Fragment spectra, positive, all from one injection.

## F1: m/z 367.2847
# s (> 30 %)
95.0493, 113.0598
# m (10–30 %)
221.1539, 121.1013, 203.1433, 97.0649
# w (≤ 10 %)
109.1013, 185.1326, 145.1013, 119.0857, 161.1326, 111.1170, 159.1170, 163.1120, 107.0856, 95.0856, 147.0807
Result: Main product ions: 221.1539 C14H21O2+, 121.1013 C9H13+, 113.0598 C6H9O2+, 109.1013 C8H13+, 97.0649 C6H9O+, 95.0493 C6H7O+. The ion is C22H39O4+. It comes off at 11.0 min.

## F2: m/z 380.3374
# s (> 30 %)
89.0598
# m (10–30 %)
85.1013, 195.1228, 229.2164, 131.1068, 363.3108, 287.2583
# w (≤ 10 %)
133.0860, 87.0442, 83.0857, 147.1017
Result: Fragment formulas: 195.1228 C8H19O5+, 131.1068 C7H15O2+, 85.1013 C6H13+. 3,6,9,12-Tetraoxatetracosan-1-ol, CCCCCCCCCCCCOCCOCCOCCOCCO or a close isomer (C20H42O5, [M+NH4]+). It comes off at 10.9 min.
Ranked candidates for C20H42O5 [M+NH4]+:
  3,6,9,12-Tetraoxatetracosan-1-ol, CCCCCCCCCCCCOCCOCCOCCOCCO, p=0.33
  CCCCCCCCCCOCCOCCOCC(C)OCC(C)O (in silico), p=0.07
  other, p=0.60

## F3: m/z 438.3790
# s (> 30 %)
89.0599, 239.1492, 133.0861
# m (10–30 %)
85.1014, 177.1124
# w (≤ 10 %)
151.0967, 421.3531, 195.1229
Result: Main product ions: 239.1492 C10H23O6+, 85.1014 C6H13+. Likely formula C23H48O6 ([M+NH4]+, ion C23H52NO6+). Class: Organooxygen compounds. It comes off at 11.2 min.
Ranked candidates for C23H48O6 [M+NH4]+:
  2-[2-[2-[2-(2-tridecoxyethoxy)ethoxy]ethoxy]ethoxy]ethanol, CCCCCCCCCCCCCOCCOCCOCCOCCOCCO, p=0.30
  other, p=0.70

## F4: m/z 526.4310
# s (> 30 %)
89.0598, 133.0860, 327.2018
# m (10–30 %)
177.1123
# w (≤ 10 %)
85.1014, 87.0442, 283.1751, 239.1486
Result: Fragment formulas: 327.2018 C14H31O8+, 85.1014 C6H13+. Likely formula C27H56O8 ([M+NH4]+, ion C27H60NO8+). Class: Organooxygen compounds. It comes off at 11.1 min.
Ranked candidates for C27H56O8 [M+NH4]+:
  CCCCCCCCCCCCCOCCOCCOCCOCCOCCOCCOCCO, p=0.19
  CCCCCCCCCCCC(C)OCCOCCOCCOCCOCCOCCOCCO (in silico), p=0.10
  other, p=0.71

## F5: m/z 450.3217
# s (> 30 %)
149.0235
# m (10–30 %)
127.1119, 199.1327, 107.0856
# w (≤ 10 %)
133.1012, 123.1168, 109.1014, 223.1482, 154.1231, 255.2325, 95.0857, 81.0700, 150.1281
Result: Assigned ions: 149.0235 C8H5O3+, 127.1119 C8H15O+. The ion is C26H44NO5+. It comes off at 11.2 min.

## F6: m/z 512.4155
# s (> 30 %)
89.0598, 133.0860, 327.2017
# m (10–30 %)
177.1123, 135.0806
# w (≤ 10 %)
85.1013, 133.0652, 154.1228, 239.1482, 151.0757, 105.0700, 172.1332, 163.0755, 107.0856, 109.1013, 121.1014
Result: Main product ions: 327.2017 C14H31O8+, 177.1123 C8H17O4+, 135.0806 C9H11O+, 133.0860 C6H13O3+, 89.0598 C4H9O2+, 85.1013 C6H13+. Likely formula C26H54O8 ([M+NH4]+, ion C26H58NO8+). Class: Organooxygen compounds. It comes off at 10.9 min.
Ranked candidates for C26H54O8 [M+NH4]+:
  Dodecylheptaglycol, CCCCCCCCCCCCOCCOCCOCCOCCOCCOCCOCCO, p=0.30
  CCCCCCCCCCC(C)OCCOCCOCCOCCOCCOCCOCCO (in silico), p=0.05
  other, p=0.65

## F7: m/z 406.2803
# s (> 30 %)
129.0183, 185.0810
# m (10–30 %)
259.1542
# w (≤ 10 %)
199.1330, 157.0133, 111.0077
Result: Fragment formulas: 259.1542 C13H23O5+, 199.1330 C11H19O3+, 185.0810 C9H13O4+, 157.0133 C6H5O5+, 129.0183 C5H5O4+, 111.0077 C5H3O3+. Likely formula C20H36O7 ([M+NH4]+, ion C20H40NO7+). Class: Carboxylic acids and derivatives. It comes off at 10.6 min.
Ranked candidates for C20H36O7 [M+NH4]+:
  CCCCCCOC(=O)C(O)(CC(=O)OCCCC)CC(=O)OCCCC, p=0.28
  CCCCCCOC(=O)CC(O)(CC(=O)OCCCC)C(=O)OCCCC (in silico), p=0.15
  tributyl 2-ethoxypropane-1,2,3-tricarboxylate, CCCCOC(=O)CC(CC(=O)OCCCC)(OCC)C(=O)OCCCC, p=0.04
  other, p=0.53

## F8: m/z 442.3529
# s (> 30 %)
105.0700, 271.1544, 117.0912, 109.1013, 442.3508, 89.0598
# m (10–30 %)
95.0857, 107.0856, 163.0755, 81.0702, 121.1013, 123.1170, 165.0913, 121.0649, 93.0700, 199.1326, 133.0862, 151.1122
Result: Assigned ions: 271.1544 C14H23O5+, 117.0912 C6H13O2+, 105.0700 C8H9+. The ion is C25H48NO5+. It comes off at 10.8 min.

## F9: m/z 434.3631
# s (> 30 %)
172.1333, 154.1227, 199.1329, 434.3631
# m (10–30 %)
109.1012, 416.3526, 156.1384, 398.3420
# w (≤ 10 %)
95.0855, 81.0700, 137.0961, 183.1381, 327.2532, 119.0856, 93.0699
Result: Assigned ions: 199.1329 C11H19O3+, 172.1333 C9H18NO2+, 154.1227 C9H16NO+, 109.1012 C8H13+. The ion is C27H48NO3+. It comes off at 11.2 min.

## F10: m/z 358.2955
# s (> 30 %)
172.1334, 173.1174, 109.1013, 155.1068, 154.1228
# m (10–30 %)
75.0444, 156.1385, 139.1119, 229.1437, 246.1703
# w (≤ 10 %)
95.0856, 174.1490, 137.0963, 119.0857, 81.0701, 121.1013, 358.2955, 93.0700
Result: Fragment formulas: 173.1174 C9H17O3+, 172.1334 C9H18NO2+, 155.1068 C9H15O2+, 109.1013 C8H13+. The ion is C20H40NO4+. It comes off at 10.6 min.

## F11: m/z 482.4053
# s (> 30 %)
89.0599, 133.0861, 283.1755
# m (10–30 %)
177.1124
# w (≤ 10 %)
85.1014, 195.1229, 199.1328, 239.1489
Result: Assigned ions: 283.1755 C12H27O7+, 239.1489 C10H23O6+, 199.1328 C11H19O3+, 195.1229 C8H19O5+, 85.1014 C6H13+. Likely formula C25H52O7 ([M+NH4]+, ion C25H56NO7+). Class: Organooxygen compounds. It comes off at 11.1 min.
Ranked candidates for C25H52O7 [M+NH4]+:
  CCCCCCCCCCCCCOCCOCCOCCOCCOCCOCCO, p=0.28
  CCCCCCCCCCCC(C)OCCOCCOCCOCCOCCOCCO (in silico), p=0.06
  other, p=0.66

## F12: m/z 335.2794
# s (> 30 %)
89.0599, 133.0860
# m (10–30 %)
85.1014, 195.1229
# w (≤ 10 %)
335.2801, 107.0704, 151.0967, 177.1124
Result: Fragments: 195.1229 C8H19O5+, 151.0967 C6H15O4+, 107.0704 C4H11O3+. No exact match. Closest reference: Tetraethyleneglycol monobutyl ether, CCCCOCCOCCOCCOCCO ([M+H]+ 251.1853), shifted by +84.0939 (+C6H12). Ion C18H39O5+, neutral C18H38O5. Treat the relationship as a lead only. It comes off at 10.4 min.

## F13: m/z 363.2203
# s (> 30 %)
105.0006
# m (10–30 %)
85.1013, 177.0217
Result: Fragment formulas: 177.0217 C6H9O4S+, 105.0006 C3H5O2S+, 85.1013 C6H13+. Likely formula C18H34O5S ([M+H]+, ion C18H35O5S+). Class: Carboxylic acids and derivatives. It comes off at 10.5 min.
Ranked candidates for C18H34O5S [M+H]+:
  CCCCCCCCCCCCOC(=O)CCS(=O)CCC(=O)O (in silico), p=0.12
  other, p=0.88

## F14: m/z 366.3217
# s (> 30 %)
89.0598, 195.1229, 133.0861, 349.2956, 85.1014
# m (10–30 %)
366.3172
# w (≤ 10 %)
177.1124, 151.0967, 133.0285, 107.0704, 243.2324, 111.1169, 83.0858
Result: Main product ions: 349.2956 C19H41O5+, 195.1229 C8H19O5+. Likely formula C19H40O5 ([M+NH4]+, ion C19H44NO5+). It comes off at 10.8 min.
Ranked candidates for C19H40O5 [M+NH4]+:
  2-[2-[2-(2-undecoxyethoxy)ethoxy]ethoxy]ethanol, CCCCCCCCCCCOCCOCCOCCOCCO, p=0.49
  other, p=0.51

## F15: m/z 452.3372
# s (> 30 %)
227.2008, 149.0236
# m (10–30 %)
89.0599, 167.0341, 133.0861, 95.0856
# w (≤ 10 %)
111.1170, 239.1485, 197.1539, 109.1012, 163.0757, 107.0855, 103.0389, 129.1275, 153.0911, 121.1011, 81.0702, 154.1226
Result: Peaks explained: 227.2008 C14H27O2+, 167.0341 C8H7O4+, 149.0236 C8H5O3+. The ion is C26H46NO5+. It comes off at 11.0 min.

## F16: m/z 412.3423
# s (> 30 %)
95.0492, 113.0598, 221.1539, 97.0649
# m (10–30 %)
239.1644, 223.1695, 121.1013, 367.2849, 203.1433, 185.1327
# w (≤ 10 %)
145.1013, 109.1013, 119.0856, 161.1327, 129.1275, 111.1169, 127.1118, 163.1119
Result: Peaks explained: 221.1539 C14H21O2+, 113.0598 C6H9O2+, 95.0492 C6H7O+. The ion is C24H46NO4+. It comes off at 10.9 min.

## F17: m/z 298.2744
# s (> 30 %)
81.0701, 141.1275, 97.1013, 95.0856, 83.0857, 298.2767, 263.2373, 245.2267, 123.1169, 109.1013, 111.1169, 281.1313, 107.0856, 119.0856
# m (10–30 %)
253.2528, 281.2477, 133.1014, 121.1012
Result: Fragments: 141.1275 C9H17O+, 97.1013 C7H13+, 95.0856 C7H11+, 81.0701 C6H9+. The ion is C18H36NO2+. Class: Fatty Acyls. It comes off at 10.5 min.

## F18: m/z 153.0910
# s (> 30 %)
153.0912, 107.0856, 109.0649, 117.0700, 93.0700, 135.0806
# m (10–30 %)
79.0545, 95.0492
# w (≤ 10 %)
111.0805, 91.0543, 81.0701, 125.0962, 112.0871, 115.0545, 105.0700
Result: Fragments: 117.0700 C9H9+, 109.0649 C7H9O+, 107.0856 C8H11+, 93.0700 C7H9+. The ion is C9H13O2+. It comes off at 10.6 min.

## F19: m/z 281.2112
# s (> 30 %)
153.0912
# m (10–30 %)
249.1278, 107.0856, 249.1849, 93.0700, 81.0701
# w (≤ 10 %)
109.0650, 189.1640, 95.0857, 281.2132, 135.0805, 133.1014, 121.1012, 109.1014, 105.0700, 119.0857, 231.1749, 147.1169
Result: Fragments: 249.1849 C16H25O2+, 153.0912 C9H13O2+, 107.0856 C8H11+. The ion is C17H29O3+. It comes off at 10.8 min.

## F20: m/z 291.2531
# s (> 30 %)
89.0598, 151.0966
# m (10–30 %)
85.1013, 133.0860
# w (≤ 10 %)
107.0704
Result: Fragments: 151.0966 C6H15O4+, 107.0704 C4H11O3+, 85.1013 C6H13+. The ion is C16H35O4+. Class: Organooxygen compounds. It comes off at 10.4 min.

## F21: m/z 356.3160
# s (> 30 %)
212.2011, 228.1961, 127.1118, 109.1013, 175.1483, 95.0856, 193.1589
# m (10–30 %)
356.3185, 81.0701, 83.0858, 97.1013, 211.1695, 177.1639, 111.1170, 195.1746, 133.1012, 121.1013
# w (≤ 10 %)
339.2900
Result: Fragment formulas: 228.1961 C13H26NO2+, 212.2011 C13H26NO+, 127.1118 C8H15O+. The ion is C21H42NO3+. It comes off at 11.1 min.

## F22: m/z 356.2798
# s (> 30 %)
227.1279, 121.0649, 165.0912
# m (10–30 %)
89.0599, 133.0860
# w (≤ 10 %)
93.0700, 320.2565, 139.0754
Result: Main product ions: 227.1279 C12H19O4+, 165.0912 C10H13O2+, 139.0754 C8H11O2+, 121.0649 C8H9O+, 93.0700 C7H9+. Likely formula C20H34O4 ([M+NH4]+, ion C20H38NO4+). Class: Benzene and substituted derivatives. It comes off at 10.5 min.
Ranked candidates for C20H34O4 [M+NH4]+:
  CC(C)(C)CC(C)(C)c1ccc(OCCOCCOCCO)cc1, p=0.49
  other, p=0.51

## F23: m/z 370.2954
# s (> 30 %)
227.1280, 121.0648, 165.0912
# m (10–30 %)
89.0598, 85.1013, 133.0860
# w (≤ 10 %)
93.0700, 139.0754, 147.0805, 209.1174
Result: Peaks explained: 227.1280 C12H19O4+, 165.0912 C10H13O2+, 121.0648 C8H9O+, 85.1013 C6H13+. Likely formula C21H36O4 ([M+NH4]+, ion C21H40NO4+). It comes off at 10.8 min.
Ranked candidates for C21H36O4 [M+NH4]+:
  CCCCCCC(C)(C)c1ccc(OCCOCCOCCO)cc1, p=0.29
  other, p=0.71

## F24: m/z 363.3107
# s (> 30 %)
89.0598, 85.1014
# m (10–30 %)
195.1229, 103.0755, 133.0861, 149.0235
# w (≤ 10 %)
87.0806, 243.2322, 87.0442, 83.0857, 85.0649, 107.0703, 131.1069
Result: Assigned ions: 195.1229 C8H19O5+, 85.1014 C6H13+. Likely formula C20H42O5 ([M+H]+, ion C20H43O5+). Class: Organooxygen compounds. It comes off at 10.9 min.

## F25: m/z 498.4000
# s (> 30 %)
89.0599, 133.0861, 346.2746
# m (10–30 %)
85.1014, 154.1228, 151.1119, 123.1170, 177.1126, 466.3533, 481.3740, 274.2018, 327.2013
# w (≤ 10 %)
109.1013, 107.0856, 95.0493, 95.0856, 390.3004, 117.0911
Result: Peaks explained: 133.0861 C6H13O3+, 89.0599 C4H9O2+, 85.1014 C6H13+. The ion is C25H56NO8+. It comes off at 10.7 min.

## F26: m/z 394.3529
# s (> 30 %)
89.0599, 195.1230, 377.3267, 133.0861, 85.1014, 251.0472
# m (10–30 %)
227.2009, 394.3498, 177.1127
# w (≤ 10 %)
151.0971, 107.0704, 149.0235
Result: Fragment formulas: 377.3267 C21H45O5+, 195.1230 C8H19O5+, 151.0971 C6H15O4+, 107.0704 C4H11O3+, 85.1014 C6H13+. Likely formula C21H44O5 ([M+NH4]+, ion C21H48NO5+). Class: Organooxygen compounds. It comes off at 11.0 min.
Ranked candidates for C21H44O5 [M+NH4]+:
  2-[2-[2-(2-tridecoxyethoxy)ethoxy]ethoxy]ethanol, CCCCCCCCCCCCCOCCOCCOCCOCCO, p=0.13
  2-[2-[2-(2-tridecan-7-yloxyethoxy)ethoxy]ethoxy]ethanol, CCCCCCC(CCCCCC)OCCOCCOCCOCCO, p=0.06
  CCCCCCCCCCCC(C)OCCOCCOCCOCCO (in silico), p=0.04
  other, p=0.77

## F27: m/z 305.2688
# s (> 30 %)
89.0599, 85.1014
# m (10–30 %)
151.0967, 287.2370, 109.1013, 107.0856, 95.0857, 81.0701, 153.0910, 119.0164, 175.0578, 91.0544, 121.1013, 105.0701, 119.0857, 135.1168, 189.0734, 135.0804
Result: Fragments: 151.0967 C6H15O4+, 109.1013 C8H13+, 107.0856 C8H11+, 85.1014 C6H13+. Likely formula C17H36O4 ([M+H]+, ion C17H37O4+). Class: Organooxygen compounds. It comes off at 10.8 min.

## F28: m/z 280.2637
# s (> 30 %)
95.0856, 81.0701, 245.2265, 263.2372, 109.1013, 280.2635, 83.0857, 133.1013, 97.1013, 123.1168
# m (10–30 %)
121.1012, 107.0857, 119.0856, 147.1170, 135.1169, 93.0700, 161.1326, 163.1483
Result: The ion is C18H34NO+. Class: Fatty Acyls. It comes off at 11.2 min.

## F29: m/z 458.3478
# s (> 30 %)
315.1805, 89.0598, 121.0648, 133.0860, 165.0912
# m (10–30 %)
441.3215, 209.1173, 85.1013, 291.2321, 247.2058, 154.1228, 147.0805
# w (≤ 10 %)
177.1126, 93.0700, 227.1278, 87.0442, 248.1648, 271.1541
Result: Main product ions: 315.1805 C16H27O6+, 165.0912 C10H13O2+, 121.0648 C8H9O+. The ion is C25H48NO6+. It comes off at 10.8 min.

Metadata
Source given for the study: environmental samples
MS platform: Q Exactive
Preparation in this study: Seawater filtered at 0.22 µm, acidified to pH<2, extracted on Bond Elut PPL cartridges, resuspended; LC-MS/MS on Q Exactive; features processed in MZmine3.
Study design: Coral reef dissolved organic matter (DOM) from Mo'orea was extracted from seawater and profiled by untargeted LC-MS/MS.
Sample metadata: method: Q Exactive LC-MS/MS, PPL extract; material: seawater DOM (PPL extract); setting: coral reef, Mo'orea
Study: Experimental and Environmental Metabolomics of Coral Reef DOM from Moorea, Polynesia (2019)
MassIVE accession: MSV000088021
